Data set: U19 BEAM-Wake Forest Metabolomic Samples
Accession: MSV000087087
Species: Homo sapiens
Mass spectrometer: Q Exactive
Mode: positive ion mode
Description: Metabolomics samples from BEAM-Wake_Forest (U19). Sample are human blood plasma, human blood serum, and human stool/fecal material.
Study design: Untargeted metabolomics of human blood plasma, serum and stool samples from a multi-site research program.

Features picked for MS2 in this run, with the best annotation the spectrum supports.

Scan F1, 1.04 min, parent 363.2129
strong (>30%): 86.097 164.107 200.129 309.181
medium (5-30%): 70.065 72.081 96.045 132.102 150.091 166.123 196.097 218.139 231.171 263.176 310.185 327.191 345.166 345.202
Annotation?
Ion C16H31N2O7+, likely [M+H]+ of C16H30N2O7; structure open.
Peak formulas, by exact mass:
- 345.202: C16H29N2O6+
- 327.191: C16H27N2O5+
- 309.181: C16H25N2O4+
- 263.176: C15H23N2O2+
- 231.171: C11H23N2O3+
- 218.139: C10H20NO4+
- 200.129: C10H18NO3+
- 196.097: C10H14NO3+
- 166.123: C10H16NO+
- 164.107: C10H14NO+
- 150.091: C9H12NO+
- 132.102: C6H14NO2+
- 96.045: C5H6NO+
- 86.097: C5H12N+
- 72.081: C4H10N+
- 70.065: C4H8N+

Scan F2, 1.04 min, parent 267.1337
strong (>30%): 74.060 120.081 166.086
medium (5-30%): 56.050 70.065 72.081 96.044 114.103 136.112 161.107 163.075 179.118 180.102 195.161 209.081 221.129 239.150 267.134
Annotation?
Level 3: C13H18N2O4 | [M+H]+ | H-Thr-Phe-OH or isomer | CC(O)C(N)C(=O)NC(Cc1ccccc1)C(=O)O. (Carboxylic acids and derivatives).
Peak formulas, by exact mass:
- 267.134: C13H19N2O4+ (precursor)
- 221.129: C12H17N2O2+
- 166.086: C9H12NO2+
- 120.081: C8H10N+
- 74.060: C3H8NO+
- 72.081: C4H10N+
- 70.065: C4H8N+
- 56.050: C3H6N+

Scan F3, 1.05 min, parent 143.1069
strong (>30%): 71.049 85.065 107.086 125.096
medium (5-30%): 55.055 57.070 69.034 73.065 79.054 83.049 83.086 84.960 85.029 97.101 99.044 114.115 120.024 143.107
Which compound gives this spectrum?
The ion is C8H15O2+.
Peak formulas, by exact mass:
- 143.107: C8H15O2+ (precursor)
- 125.096: C8H13O+
- 107.086: C8H11+
- 99.044: C5H7O2+
- 97.101: C7H13+
- 85.065: C5H9O+
- 85.029: C4H5O2+
- 83.086: C6H11+
- 83.049: C5H7O+
- 79.054: C6H7+
- 73.065: C4H9O+
- 71.049: C4H7O+
- 69.034: C4H5O+
- 57.070: C4H9+
- 55.055: C4H7+

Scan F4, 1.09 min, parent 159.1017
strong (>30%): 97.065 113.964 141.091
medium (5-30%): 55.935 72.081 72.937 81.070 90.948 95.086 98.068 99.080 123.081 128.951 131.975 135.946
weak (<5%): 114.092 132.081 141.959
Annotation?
Ion C8H15O3+, likely [M+H]+ of C8H14O3; structure open.
Peak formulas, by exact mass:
- 141.091: C8H13O2+
- 123.081: C8H11O+
- 99.080: C6H11O+
- 97.065: C6H9O+
- 95.086: C7H11+
- 81.070: C6H9+

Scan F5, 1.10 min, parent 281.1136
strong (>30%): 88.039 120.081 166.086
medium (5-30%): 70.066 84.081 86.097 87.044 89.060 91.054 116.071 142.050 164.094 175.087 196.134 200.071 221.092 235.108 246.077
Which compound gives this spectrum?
[M+H]+ of C13H16N2O5. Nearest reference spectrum Asp-Phe, NC(CC(=O)O)C(O)=NC(Cc1ccccc1)C(=O)O; the fit is partial, so an isomer is as likely.
Peak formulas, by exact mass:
- 246.077: C13H12NO4+
- 235.108: C12H15N2O3+
- 221.092: C11H13N2O3+
- 200.071: C12H10NO2+
- 175.087: C10H11N2O+
- 166.086: C9H12NO2+
- 120.081: C8H10N+
- 91.054: C7H7+
- 88.039: C3H6NO2+

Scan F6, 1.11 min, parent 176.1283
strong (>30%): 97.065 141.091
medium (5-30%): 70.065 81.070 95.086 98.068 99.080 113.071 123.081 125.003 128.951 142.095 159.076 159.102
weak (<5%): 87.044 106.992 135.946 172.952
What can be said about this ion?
Ion C8H18NO3+, likely [M+NH4]+ of C8H14O3; structure open.
Candidates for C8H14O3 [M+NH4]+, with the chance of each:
- 0.05 5-ethyl-5-[(1R)-1-hydroxyethyl]oxolan-2-one, CCC1(C(C)O)CCC(=O)O1
- 0.05 4-ethyl-5-oxohexanoic acid, CCC(CCC(=O)O)C(C)=O
- 0.04 6-(1-hydroxyethyl)-5-methyloxan-2-one, CC(O)C1OC(=O)CCC1C
- 0.86 other
Peak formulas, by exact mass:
- 159.102: C8H15O3+
- 141.091: C8H13O2+
- 123.081: C8H11O+
- 99.080: C6H11O+
- 97.065: C6H9O+
- 95.086: C7H11+
- 81.070: C6H9+

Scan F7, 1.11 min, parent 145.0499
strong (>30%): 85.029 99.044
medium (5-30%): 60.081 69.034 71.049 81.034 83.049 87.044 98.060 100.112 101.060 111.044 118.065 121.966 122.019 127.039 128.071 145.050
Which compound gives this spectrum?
The ion is C6H9O4+.
Peak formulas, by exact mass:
- 145.050: C6H9O4+ (precursor)
- 127.039: C6H7O3+
- 101.060: C5H9O2+
- 99.044: C5H7O2+
- 87.044: C4H7O2+
- 85.029: C4H5O2+
- 83.049: C5H7O+
- 81.034: C5H5O+
- 71.049: C4H7O+
- 69.034: C4H5O+

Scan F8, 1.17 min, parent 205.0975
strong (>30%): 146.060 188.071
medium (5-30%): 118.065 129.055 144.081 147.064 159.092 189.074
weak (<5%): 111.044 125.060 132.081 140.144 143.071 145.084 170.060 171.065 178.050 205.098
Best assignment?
Tryptophan, C11H12N2O2, [M+H]+, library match (level 2). SMILES NC(Cc1c[nH]c2ccccc12)C(=O)O Could also be O=C(O)CNCc1c[nH]c2ccccc12. (Indoles and derivatives).
Peak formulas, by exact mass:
- 205.098: C11H13N2O2+ (precursor)
- 188.071: C11H10NO2+
- 170.060: C11H8NO+
- 159.092: C10H11N2+
- 146.060: C9H8NO+
- 144.081: C10H10N+
- 132.081: C9H10N+
- 118.065: C8H8N+

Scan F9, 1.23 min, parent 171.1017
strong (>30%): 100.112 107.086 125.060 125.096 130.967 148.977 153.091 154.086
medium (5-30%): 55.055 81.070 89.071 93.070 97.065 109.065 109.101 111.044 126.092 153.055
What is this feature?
Ion C9H15O3+, likely [M+H]+ of C9H14O3; structure open.
Candidates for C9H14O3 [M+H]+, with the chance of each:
- 0.10 4-hydroxybut-2-enyl 2-methylbut-2-enoate, CC=C(C)C(=O)OCC=CCO
- 0.03 3-Hexenyl pyruvate, CCC=CCCOC(=O)C(C)=O
- 0.87 other
Peak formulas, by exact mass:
- 153.091: C9H13O2+
- 125.096: C8H13O+
- 125.060: C7H9O2+
- 111.044: C6H7O2+
- 109.101: C8H13+
- 109.065: C7H9O+
- 107.086: C8H11+
- 97.065: C6H9O+
- 93.070: C7H9+
- 81.070: C6H9+
- 55.055: C4H7+

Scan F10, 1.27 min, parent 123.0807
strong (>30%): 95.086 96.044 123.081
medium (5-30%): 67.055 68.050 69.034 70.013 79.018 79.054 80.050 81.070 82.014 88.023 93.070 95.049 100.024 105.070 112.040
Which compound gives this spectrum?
The ion is C8H11O+.
Peak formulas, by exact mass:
- 123.081: C8H11O+ (precursor)
- 105.070: C8H9+
- 95.086: C7H11+
- 95.049: C6H7O+
- 93.070: C7H9+
- 81.070: C6H9+
- 79.054: C6H7+
- 79.018: C5H3O+
- 69.034: C4H5O+
- 67.055: C5H7+

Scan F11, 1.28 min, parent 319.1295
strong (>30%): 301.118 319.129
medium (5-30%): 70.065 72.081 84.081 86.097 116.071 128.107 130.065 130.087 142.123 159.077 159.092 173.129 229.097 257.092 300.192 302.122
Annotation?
Tentative composition C16H19N2O5+. This ion alone may not settle the call.
Peak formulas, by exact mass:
- 319.129: C16H19N2O5+ (precursor)
- 301.118: C16H17N2O4+
- 257.092: C14H13N2O3+
- 229.097: C13H13N2O2+
- 159.092: C10H11N2+
- 159.077: C6H11N2O3+
- 130.087: C6H12NO2+
- 130.065: C9H8N+
- 128.107: C7H14NO+
- 116.071: C5H10NO2+
- 86.097: C5H12N+
- 84.081: C5H10N+
- 72.081: C4H10N+
- 70.065: C4H8N+

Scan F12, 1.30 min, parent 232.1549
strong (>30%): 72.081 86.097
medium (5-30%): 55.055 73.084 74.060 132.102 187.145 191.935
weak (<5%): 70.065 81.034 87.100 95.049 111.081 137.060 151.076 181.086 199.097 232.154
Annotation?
The ion is C11H22NO4+. Class: Carboxylic acids and derivatives.
Peak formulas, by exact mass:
- 232.154: C11H22NO4+ (precursor)
- 132.102: C6H14NO2+
- 86.097: C5H12N+
- 74.060: C3H8NO+
- 72.081: C4H10N+
- 55.055: C4H7+

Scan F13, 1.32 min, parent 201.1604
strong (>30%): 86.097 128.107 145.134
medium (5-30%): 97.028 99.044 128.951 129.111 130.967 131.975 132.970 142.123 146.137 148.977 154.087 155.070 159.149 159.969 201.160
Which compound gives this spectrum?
Tentatively CCC(=O)NCCCCCNC(C)=O or a related isomer (C10H20N2O2, [M+H]+). This structure is predicted, not taken from a compound database.
Candidates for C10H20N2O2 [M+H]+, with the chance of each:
- 0.91 CCC(=O)NCCCCCNC(C)=O (in silico)
- 0.09 other
Peak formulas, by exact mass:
- 201.160: C10H21N2O2+ (precursor)
- 159.149: C8H19N2O+
- 145.134: C7H17N2O+
- 142.123: C8H16NO+
- 128.107: C7H14NO+
- 99.044: C5H7O2+
- 97.028: C5H5O2+
- 86.097: C5H12N+

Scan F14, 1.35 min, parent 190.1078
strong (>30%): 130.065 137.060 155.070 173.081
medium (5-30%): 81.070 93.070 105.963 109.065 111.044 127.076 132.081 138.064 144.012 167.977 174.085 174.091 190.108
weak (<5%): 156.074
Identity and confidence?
Ion C8H16NO4+, likely [M+NH4]+ of C8H12O4; structure open.
Peak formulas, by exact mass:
- 190.108: C8H16NO4+ (precursor)
- 173.081: C8H13O4+
- 155.070: C8H11O3+
- 137.060: C8H9O2+
- 127.076: C7H11O2+
- 111.044: C6H7O2+
- 109.065: C7H9O+
- 93.070: C7H9+
- 81.070: C6H9+

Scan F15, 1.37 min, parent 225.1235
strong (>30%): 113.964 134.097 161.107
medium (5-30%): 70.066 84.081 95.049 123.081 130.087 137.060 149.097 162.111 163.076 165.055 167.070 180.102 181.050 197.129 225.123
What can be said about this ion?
The ion is C11H17N2O3+.
Peak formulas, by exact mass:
- 225.123: C11H17N2O3+ (precursor)
- 197.129: C10H17N2O2+
- 180.102: C10H14NO2+
- 167.070: C9H11O3+
- 165.055: C9H9O3+
- 163.076: C10H11O2+
- 161.107: C10H13N2+
- 149.097: C10H13O+
- 137.060: C8H9O2+
- 134.097: C9H12N+
- 130.087: C6H12NO2+
- 123.081: C8H11O+
- 95.049: C6H7O+
- 84.081: C5H10N+
- 70.066: C4H8N+

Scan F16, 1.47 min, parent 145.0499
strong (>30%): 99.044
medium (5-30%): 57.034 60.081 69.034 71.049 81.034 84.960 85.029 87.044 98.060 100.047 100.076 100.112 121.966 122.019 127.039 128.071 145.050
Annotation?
The ion is C6H9O4+.
Peak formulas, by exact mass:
- 145.050: C6H9O4+ (precursor)
- 127.039: C6H7O3+
- 99.044: C5H7O2+
- 87.044: C4H7O2+
- 85.029: C4H5O2+
- 81.034: C5H5O+
- 71.049: C4H7O+
- 69.034: C4H5O+
- 57.034: C3H5O+

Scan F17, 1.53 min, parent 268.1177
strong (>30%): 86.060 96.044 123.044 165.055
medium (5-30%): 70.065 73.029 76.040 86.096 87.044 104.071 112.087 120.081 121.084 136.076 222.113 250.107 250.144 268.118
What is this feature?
Ion C13H18NO5+, likely [M+H]+ of C13H17NO5; structure open. Class: Carboxylic acids and derivatives.
Candidates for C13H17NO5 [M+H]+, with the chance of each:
- 0.10 O=C(O)CCCNC(=O)CCc1ccc(O)c(O)c1 (in silico)
- 0.90 other
Peak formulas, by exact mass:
- 268.118: C13H18NO5+ (precursor)
- 250.107: C13H16NO4+
- 222.113: C12H16NO3+
- 165.055: C9H9O3+
- 136.076: C8H10NO+
- 123.044: C7H7O2+
- 120.081: C8H10N+
- 104.071: C4H10NO2+
- 96.044: C5H6NO+
- 87.044: C4H7O2+
- 86.096: C5H12N+
- 86.060: C4H8NO+
- 76.040: C2H6NO2+
- 73.029: C3H5O2+
- 70.065: C4H8N+

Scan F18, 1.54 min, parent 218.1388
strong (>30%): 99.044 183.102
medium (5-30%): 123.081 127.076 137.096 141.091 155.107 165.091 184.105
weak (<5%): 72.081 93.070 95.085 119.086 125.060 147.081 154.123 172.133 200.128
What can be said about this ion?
The ion is C10H20NO4+.
Peak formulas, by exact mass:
- 183.102: C10H15O3+
- 165.091: C10H13O2+
- 155.107: C9H15O2+
- 141.091: C8H13O2+
- 137.096: C9H13O+
- 127.076: C7H11O2+
- 123.081: C8H11O+
- 99.044: C5H7O2+

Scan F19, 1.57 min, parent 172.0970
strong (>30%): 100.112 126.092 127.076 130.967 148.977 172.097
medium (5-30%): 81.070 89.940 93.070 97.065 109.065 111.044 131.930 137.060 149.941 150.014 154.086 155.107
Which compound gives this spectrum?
The ion is C8H14NO3+.
Peak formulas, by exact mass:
- 172.097: C8H14NO3+ (precursor)
- 154.086: C8H12NO2+
- 137.060: C8H9O2+
- 127.076: C7H11O2+
- 126.092: C7H12NO+
- 111.044: C6H7O2+
- 109.065: C7H9O+
- 100.112: C6H14N+
- 97.065: C6H9O+
- 93.070: C7H9+
- 81.070: C6H9+

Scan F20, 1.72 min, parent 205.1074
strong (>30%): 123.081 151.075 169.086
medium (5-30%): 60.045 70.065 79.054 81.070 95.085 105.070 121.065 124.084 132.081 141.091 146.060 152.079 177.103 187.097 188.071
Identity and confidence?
Ion C9H17O5+, likely [M+H]+ of C9H16O5; structure open.
Candidates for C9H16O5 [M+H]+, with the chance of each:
- 0.15 4-hydroxynonanedioic acid, O=C(O)CCCCC(O)CCC(=O)O
- 0.08 3-hydroxynonanedioic acid, O=C(O)CCCCCC(O)CC(=O)O (in silico)
- 0.07 2-hydroxynonanedioic acid, O=C(O)CCCCCCC(O)C(=O)O
- 0.70 other
Peak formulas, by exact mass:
- 187.097: C9H15O4+
- 169.086: C9H13O3+
- 151.075: C9H11O2+
- 141.091: C8H13O2+
- 123.081: C8H11O+
- 121.065: C8H9O+
- 105.070: C8H9+
- 95.085: C7H11+
- 81.070: C6H9+
- 79.054: C6H7+

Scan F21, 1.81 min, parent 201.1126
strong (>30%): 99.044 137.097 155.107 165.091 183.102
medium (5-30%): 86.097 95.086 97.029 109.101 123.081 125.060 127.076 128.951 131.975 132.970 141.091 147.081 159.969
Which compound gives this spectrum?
The ion is best explained as C10H17O4+.
Peak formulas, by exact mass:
- 183.102: C10H15O3+
- 165.091: C10H13O2+
- 155.107: C9H15O2+
- 147.081: C10H11O+
- 141.091: C8H13O2+
- 137.097: C9H13O+
- 127.076: C7H11O2+
- 125.060: C7H9O2+
- 123.081: C8H11O+
- 109.101: C8H13+
- 99.044: C5H7O2+
- 97.029: C5H5O2+
- 95.086: C7H11+

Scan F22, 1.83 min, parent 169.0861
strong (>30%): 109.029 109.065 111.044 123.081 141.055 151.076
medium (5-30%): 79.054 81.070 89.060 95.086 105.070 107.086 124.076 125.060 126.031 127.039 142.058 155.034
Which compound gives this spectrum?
The ion is C9H13O3+.
Peak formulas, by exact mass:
- 151.076: C9H11O2+
- 141.055: C7H9O3+
- 127.039: C6H7O3+
- 126.031: C6H6O3+•
- 125.060: C7H9O2+
- 123.081: C8H11O+
- 111.044: C6H7O2+
- 109.065: C7H9O+
- 109.029: C6H5O2+
- 107.086: C8H11+
- 105.070: C8H9+
- 95.086: C7H11+
- 89.060: C4H9O2+
- 81.070: C6H9+
- 79.054: C6H7+

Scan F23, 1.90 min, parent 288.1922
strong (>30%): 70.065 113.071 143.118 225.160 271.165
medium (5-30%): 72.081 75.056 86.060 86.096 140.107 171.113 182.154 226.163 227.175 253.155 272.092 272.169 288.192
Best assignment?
Ion C13H26N3O4+, likely [M+H]+ of C13H25N3O4; structure open.
Peak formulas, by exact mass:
- 288.192: C13H26N3O4+ (precursor)
- 271.165: C13H23N2O4+
- 253.155: C13H21N2O3+
- 227.175: C12H23N2O2+
- 225.160: C12H21N2O2+
- 182.154: C11H20NO+
- 171.113: C8H15N2O2+
- 143.118: C7H15N2O+
- 140.107: C8H14NO+
- 113.071: C5H9N2O+
- 86.096: C5H12N+
- 86.060: C4H8NO+
- 75.056: C2H7N2O+
- 72.081: C4H10N+
- 70.065: C4H8N+

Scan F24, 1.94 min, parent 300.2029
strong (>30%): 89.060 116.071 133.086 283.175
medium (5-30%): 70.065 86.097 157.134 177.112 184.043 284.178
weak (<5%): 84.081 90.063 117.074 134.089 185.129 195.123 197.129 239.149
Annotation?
The ion is C12H30NO7+. Class: Organooxygen compounds.
Peak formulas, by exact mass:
- 283.175: C12H27O7+
- 133.086: C6H13O3+
- 89.060: C4H9O2+

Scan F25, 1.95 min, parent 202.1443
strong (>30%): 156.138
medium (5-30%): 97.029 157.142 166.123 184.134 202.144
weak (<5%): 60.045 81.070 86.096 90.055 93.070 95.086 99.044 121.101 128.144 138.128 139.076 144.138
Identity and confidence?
Ion C10H20NO3+, likely [M+H]+ of C10H19NO3; structure open.
Peak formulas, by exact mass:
- 202.144: C10H20NO3+ (precursor)
- 184.134: C10H18NO2+
- 166.123: C10H16NO+
- 156.138: C9H18NO+
- 144.138: C8H18NO+
- 97.029: C5H5O2+

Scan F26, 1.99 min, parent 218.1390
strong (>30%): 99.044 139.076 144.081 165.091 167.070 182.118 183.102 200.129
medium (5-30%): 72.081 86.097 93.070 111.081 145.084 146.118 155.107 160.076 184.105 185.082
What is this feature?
The ion is C10H20NO4+.
Peak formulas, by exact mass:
- 200.129: C10H18NO3+
- 183.102: C10H15O3+
- 182.118: C10H16NO2+
- 165.091: C10H13O2+
- 155.107: C9H15O2+
- 139.076: C8H11O2+
- 111.081: C7H11O+
- 99.044: C5H7O2+
- 93.070: C7H9+

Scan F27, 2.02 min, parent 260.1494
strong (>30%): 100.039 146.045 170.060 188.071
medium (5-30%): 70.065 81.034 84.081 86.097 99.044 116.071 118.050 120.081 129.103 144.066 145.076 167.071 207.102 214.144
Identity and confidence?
Ion C12H22NO5+, likely [M+H]+ of C12H21NO5; structure open. Class: Carboxylic acids and derivatives.
Peak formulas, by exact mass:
- 214.144: C11H20NO3+
- 207.102: C12H15O3+
- 167.071: C9H11O3+
- 146.045: C5H8NO4+
- 144.066: C6H10NO3+
- 120.081: C8H10N+
- 118.050: C4H8NO3+
- 116.071: C5H10NO2+
- 100.039: C4H6NO2+
- 99.044: C5H7O2+
- 86.097: C5H12N+
- 84.081: C5H10N+
- 81.034: C5H5O+
- 70.065: C4H8N+

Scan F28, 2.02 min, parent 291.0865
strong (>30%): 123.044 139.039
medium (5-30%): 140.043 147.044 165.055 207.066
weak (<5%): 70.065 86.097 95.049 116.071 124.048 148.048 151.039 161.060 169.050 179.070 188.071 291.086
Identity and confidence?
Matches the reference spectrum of epicatechin. Formula C15H14O6, ion [M+H]+, structure Oc1cc(O)c2c(c1)OC(c1ccc(O)c(O)c1)C(O)C2. The isomer 3`,4,4`,5,7-Pentahydroxyflavan (Oc1cc(O)c2c(c1)OC(c1ccc(O)c(O)c1)CC2O) fits about as well.
Peak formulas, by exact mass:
- 291.086: C15H15O6+ (precursor)
- 207.066: C11H11O4+
- 179.070: C10H11O3+
- 169.050: C8H9O4+
- 165.055: C9H9O3+
- 161.060: C10H9O2+
- 151.039: C8H7O3+
- 147.044: C9H7O2+
- 139.039: C7H7O3+
- 123.044: C7H7O2+
- 95.049: C6H7O+

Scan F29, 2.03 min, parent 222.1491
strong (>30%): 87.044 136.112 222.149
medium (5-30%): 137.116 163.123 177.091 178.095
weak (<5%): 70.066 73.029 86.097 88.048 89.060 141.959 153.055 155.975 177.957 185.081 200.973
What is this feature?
The ion is C13H20NO2+.
Peak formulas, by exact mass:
- 222.149: C13H20NO2+ (precursor)
- 177.091: C11H13O2+
- 136.112: C9H14N+
- 87.044: C4H7O2+
